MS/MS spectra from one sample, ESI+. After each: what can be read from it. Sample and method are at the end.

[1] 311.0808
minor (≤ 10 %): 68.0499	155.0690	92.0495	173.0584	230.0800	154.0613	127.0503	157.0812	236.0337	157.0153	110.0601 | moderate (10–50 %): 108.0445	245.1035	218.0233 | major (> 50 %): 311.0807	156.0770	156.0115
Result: Peaks explained: 156.0770 C6H10N3O2+, 156.0115 C6H6NO2S+. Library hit: Sulfadimethoxine; C12H14N4O4S; [M+H]+; c1cc(N)ccc1S(=O)(=O)Nc1cc(OC)nc(OC)n1. The isomer Sulfadoxine (COc1ncnc(NS(=O)(=O)c2ccc(N)cc2)c1OC) fits about as well. RT = 215 s

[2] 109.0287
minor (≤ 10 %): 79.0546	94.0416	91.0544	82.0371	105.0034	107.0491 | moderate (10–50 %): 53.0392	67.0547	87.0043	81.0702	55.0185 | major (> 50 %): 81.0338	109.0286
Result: Assigned ions: 81.0338 C5H5O+, 55.0185 C3H3O+, 53.0392 C4H5+. Composition C6H5O2+; not identified further. RT = 228 s.
Structure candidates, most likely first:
  1,4-benzoquinone, O=C1C=CC(=O)C=C1 as [M+H]+: 0.27
  5-Hydroxymethyl-2-furancarboxaldehyde, O=Cc1ccc(CO)o1 as [M+H-H2O]+: 0.10
  1,2-Benzoquinone, O=C1C=CC=CC1=O as [M+H]+: 0.06
  not listed: 0.57

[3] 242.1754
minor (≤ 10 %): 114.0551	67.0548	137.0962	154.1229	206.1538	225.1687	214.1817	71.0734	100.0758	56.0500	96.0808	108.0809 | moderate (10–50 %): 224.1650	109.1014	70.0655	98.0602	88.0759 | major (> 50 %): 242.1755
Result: Fragment formulas: 224.1650 C13H22NO2+, 109.1014 C8H13+, 98.0602 C5H8NO+, 70.0655 C4H8N+. Composition C13H24NO3+; not identified further. RT = 237 s

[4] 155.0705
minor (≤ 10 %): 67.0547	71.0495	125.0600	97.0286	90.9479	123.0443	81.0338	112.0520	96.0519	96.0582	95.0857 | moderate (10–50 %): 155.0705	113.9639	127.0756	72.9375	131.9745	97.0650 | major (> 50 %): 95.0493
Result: Main product ions: 127.0756 C7H11O2+, 123.0443 C7H7O2+, 97.0286 C5H5O2+, 95.0493 C6H7O+, 67.0547 C5H7+. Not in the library, but it fragments like 3,4-Dimethoxy-5-hydroxybenzaldehyde (COc1cc(C=O)cc(O)c1OC) offset by -27.9949 = -CO. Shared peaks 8, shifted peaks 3. So [M+H]+ of C8H10O3. Treat the relationship as a lead only. RT = 238 s

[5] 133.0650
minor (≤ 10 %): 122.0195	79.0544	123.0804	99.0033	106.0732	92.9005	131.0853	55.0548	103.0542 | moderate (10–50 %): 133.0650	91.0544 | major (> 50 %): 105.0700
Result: Fragment formulas: 105.0700 C8H9+, 91.0544 C7H7+, 79.0544 C6H7+. Composition C9H9O+; not identified further. RT = 239 s

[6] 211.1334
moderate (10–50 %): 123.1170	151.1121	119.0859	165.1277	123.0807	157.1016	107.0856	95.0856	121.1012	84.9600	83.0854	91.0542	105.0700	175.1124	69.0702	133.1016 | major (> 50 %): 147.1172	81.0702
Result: Fragment formulas: 147.1172 C11H15+, 123.1170 C9H15+, 81.0702 C6H9+. Composition C12H19O3+; not identified further. RT = 242 s

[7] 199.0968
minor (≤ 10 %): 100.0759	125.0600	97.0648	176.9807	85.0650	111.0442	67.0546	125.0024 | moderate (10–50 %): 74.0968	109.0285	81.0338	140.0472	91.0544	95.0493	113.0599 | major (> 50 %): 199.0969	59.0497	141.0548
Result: Main product ions: 141.0548 C7H9O3+, 109.0285 C6H5O2+, 95.0493 C6H7O+, 91.0544 C7H7+, 81.0338 C5H5O+, 59.0497 C3H7O+. Composition C10H15O4+; not identified further. RT = 244 s

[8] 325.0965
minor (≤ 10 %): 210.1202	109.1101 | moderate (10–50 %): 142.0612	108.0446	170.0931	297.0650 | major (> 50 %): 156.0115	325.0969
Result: Fragments: 170.0931 C7H12N3O2+, 156.0115 C6H6NO2S+, 142.0612 C5H8N3O2+, 108.0446 C6H6NO+. Likely formula C13H16N4O4S ([M+H]+, ion C13H17N4O4S+). RT = 245 s.
Structure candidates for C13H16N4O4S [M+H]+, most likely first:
  CCOc1nc(NS(=O)(=O)c2ccc(N)cc2)cc(OC)n1 (in silico): 0.09
  CCOc1cc(NS(=O)(=O)c2ccc(N)cc2)nc(OC)n1 (in silico): 0.05
  CCOc1cc(OC)nc(NS(=O)(=O)c2ccc(N)cc2)n1 (in silico): 0.03
  not listed: 0.83

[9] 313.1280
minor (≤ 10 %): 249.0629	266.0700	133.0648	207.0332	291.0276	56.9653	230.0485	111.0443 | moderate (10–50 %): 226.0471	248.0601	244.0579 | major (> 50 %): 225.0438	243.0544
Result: Unknown. RT = 250 s

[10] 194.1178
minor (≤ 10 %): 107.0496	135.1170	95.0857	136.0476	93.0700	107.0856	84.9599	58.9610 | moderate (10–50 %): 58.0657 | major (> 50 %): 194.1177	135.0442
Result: Main product ions: 135.0442 C8H7O2+, 58.0657 C3H8N+. Composition C11H16NO2+; not identified further. RT = 252 s.
Structure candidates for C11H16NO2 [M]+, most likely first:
  (4-carboxyphenyl)methyl-trimethylazanium, C[N+](C)(C)Cc1ccc(C(=O)O)cc1: 0.30
  not listed: 0.70

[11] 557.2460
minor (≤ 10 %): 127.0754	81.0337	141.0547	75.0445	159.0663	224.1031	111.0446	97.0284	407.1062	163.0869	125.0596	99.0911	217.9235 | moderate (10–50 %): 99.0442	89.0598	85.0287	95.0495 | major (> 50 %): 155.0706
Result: Main product ions: 155.0706 C8H11O3+, 99.0442 C5H7O2+, 89.0598 C4H9O2+, 85.0287 C4H5O2+. Composition C23H41O15+; not identified further. RT = 253 s

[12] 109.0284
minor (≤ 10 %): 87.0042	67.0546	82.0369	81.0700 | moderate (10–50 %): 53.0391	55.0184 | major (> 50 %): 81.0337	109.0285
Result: Fragment formulas: 81.0337 C5H5O+, 53.0391 C4H5+. Composition C6H5O2+; not identified further. RT = 259 s

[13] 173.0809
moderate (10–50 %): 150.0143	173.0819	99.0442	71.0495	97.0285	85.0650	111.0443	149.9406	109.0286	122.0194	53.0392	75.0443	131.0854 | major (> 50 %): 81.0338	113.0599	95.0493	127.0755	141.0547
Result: Peaks explained: 141.0547 C7H9O3+, 127.0755 C7H11O2+, 113.0599 C6H9O2+, 99.0442 C5H7O2+, 95.0493 C6H7O+, 81.0338 C5H5O+. Composition C8H13O4+; not identified further. RT = 259 s

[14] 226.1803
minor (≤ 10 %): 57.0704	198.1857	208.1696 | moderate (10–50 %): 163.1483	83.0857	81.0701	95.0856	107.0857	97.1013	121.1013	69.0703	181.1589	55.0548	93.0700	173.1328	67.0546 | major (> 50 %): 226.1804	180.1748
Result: Assigned ions: 180.1748 C12H22N+, 163.1483 C12H19+. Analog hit: FA 13:1;O2 | [M+H-H2O]+ | delta -0.9840 | +HN -O. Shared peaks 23, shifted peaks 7. That gives C13H24NO2+. Reads as O replaced by NH (such as acid to amide). The formula is firmer than the structure. RT = 260 s

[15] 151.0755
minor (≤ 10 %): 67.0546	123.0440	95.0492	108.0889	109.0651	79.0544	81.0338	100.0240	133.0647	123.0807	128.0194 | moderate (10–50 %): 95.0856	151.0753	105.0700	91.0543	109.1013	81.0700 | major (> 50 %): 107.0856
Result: Assigned ions: 107.0856 C8H11+, 105.0700 C8H9+, 95.0856 C7H11+. Likely formula C9H10O2 ([M+H]+, ion C9H11O2+). RT = 262 s

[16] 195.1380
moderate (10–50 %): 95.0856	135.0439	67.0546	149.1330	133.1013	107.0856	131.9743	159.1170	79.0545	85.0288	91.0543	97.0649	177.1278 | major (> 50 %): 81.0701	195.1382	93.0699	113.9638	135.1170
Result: Main product ions: 135.1170 C10H15+, 93.0699 C7H9+, 81.0701 C6H9+. Likely formula C12H18O2 ([M+H]+, ion C12H19O2+). Likely class: Lactones. RT = 263 s

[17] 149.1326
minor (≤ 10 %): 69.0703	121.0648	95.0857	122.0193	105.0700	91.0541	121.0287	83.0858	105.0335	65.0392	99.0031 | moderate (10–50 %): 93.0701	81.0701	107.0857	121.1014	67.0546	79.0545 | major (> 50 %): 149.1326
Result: Peaks explained: 121.1014 C9H13+, 107.0857 C8H11+, 93.0701 C7H9+, 81.0701 C6H9+. Composition C11H17+; not identified further. RT = 263 s

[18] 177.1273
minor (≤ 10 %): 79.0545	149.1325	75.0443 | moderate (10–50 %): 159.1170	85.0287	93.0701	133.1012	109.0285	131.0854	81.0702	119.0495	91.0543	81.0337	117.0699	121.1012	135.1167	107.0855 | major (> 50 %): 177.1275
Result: Fragment formulas: 159.1170 C12H15+, 133.1012 C10H13+, 131.0854 C10H11+, 119.0495 C8H7O+, 93.0701 C7H9+, 81.0702 C6H9+. Composition C12H17O+; not identified further. RT = 264 s

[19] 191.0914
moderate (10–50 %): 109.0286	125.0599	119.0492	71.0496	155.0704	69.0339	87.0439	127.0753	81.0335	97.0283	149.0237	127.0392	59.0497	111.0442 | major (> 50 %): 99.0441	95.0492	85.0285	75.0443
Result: Main product ions: 99.0441 C5H7O2+, 95.0492 C6H7O+. Composition C8H15O5+; not identified further. RT = 267 s.
Structure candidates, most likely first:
  2,3-dimethoxy-6,8-dioxabicyclo[3.2.1]octan-4-ol, COC1C2COC(O2)C(O)C1OC as [M+H]+: 0.10
  COCC1OC(O)C(OC)C(O)C1O as [M+H-H2O]+: 0.09
  not listed: 0.81

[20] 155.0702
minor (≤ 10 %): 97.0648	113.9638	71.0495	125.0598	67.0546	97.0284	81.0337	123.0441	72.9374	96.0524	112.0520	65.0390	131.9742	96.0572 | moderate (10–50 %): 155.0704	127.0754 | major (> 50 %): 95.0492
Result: Peaks explained: 127.0754 C7H11O2+, 95.0492 C6H7O+. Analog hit: 3,4-Dimethoxy-5-hydroxybenzaldehyde | COc1cc(C=O)cc(O)c1OC | [M+H]+ | delta -27.9949 | -CO. 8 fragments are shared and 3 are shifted. That gives C8H10O3 ([M+H]+). The scaffold is a hypothesis. May be an in-source fragment of scan 19. RT = 268 s

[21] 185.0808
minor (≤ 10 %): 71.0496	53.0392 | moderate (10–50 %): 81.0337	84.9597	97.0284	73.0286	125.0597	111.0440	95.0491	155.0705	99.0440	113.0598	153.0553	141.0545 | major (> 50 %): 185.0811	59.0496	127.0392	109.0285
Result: Fragment formulas: 127.0392 C6H7O3+, 109.0285 C6H5O2+, 81.0337 C5H5O+, 59.0496 C3H7O+. Composition C9H13O4+; not identified further. RT = 270 s

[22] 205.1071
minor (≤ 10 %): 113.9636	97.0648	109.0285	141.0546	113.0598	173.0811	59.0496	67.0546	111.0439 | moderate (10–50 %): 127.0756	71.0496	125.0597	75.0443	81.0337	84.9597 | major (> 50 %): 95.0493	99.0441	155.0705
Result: Fragment formulas: 155.0705 C8H11O3+, 127.0756 C7H11O2+, 125.0597 C7H9O2+, 99.0441 C5H7O2+, 95.0493 C6H7O+, 71.0496 C4H7O+. Composition C9H17O5+; not identified further. RT = 271 s

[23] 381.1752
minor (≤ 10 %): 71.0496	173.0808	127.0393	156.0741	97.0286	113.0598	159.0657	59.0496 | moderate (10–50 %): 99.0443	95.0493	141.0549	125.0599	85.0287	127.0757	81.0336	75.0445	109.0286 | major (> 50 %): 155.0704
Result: Main product ions: 155.0704 C8H11O3+, 141.0549 C7H9O3+, 99.0443 C5H7O2+, 95.0493 C6H7O+. Composition C16H29O10+; not identified further. RT = 272 s.
Structure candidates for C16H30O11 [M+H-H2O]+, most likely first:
  COCC1OC(OC2C(COC)OC(O)C(OC)C2O)C(OC)C(O)C1O: 0.30
  COCC1OC(OC2C(COC)OC(O)C(O)C2OC)C(O)C(OC)C1O: 0.12
  not listed: 0.58

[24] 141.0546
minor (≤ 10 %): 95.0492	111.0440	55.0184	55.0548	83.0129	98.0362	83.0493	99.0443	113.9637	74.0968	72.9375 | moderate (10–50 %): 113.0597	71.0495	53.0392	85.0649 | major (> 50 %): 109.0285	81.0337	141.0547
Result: Fragment formulas: 113.0597 C6H9O2+, 109.0285 C6H5O2+, 85.0649 C5H9O+, 81.0337 C5H5O+, 71.0495 C4H7O+, 53.0392 C4H5+. Level 3: related to the [M+H]+ ion of Phloroglucinol, Oc1cc(O)cc(O)c1, with +CH2 (+14.0157 Da). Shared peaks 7, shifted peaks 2. That gives C7H8O3 ([M+H]+). The link is tentative. Co-elutes with scan 23, which gives this ion as a fragment: possibly formed in the source. RT = 273 s

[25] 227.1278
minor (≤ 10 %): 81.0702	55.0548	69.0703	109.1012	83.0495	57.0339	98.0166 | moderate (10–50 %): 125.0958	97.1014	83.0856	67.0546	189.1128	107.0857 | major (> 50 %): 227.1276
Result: Fragment formulas: 125.0958 C8H13O+, 97.1014 C7H13+, 83.0856 C6H11+, 67.0546 C5H7+. Composition C12H19O4+; not identified further. RT = 273 s

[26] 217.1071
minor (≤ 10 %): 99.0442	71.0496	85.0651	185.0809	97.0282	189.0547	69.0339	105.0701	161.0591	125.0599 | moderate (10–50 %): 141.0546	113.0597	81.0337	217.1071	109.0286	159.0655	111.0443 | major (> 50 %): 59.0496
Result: Peaks explained: 159.0655 C7H11O4+, 141.0546 C7H9O3+, 113.0597 C6H9O2+, 109.0286 C6H5O2+, 81.0337 C5H5O+, 59.0496 C3H7O+. Composition C10H17O5+; not identified further. RT = 274 s

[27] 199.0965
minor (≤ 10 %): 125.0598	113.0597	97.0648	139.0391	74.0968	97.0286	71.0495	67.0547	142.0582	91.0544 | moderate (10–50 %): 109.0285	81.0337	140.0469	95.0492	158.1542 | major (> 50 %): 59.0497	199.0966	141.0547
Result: Main product ions: 141.0547 C7H9O3+, 59.0497 C3H7O+. Composition C10H15O4+; not identified further. RT = 275 s

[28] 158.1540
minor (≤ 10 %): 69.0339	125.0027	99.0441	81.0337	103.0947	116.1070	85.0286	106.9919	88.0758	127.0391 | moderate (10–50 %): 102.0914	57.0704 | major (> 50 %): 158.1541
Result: Fragments: 102.0914 C5H12NO+, 57.0704 C4H9+. Likely formula C9H19NO ([M+H]+, ion C9H20NO+). RT = 275 s

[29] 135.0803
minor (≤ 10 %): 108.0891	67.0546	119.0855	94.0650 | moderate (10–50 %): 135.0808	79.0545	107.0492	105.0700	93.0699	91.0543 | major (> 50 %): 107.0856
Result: Peaks explained: 107.0856 C8H11+, 79.0545 C6H7+. Likely formula C9H10O ([M+H]+, ion C9H11O+). RT = 276 s.
Structure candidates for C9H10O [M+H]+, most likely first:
  3,4-Dimethylbenzaldehyde, Cc1ccc(C=O)cc1C: 0.15
  2,4-Dimethylbenzaldehyde, Cc1ccc(C=O)c(C)c1: 0.07
  3,5-Dimethylbenzaldehyde, Cc1cc(C)cc(C=O)c1: 0.04
  not listed: 0.74

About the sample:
Organism: Homo sapiens
Acquired on: Q Exactive
Sample metadata: extract: 80% methanol; time: waking; material: saliva
Title: SEED - Saliva Dataset
Tags: saliva, human, SEED
Repository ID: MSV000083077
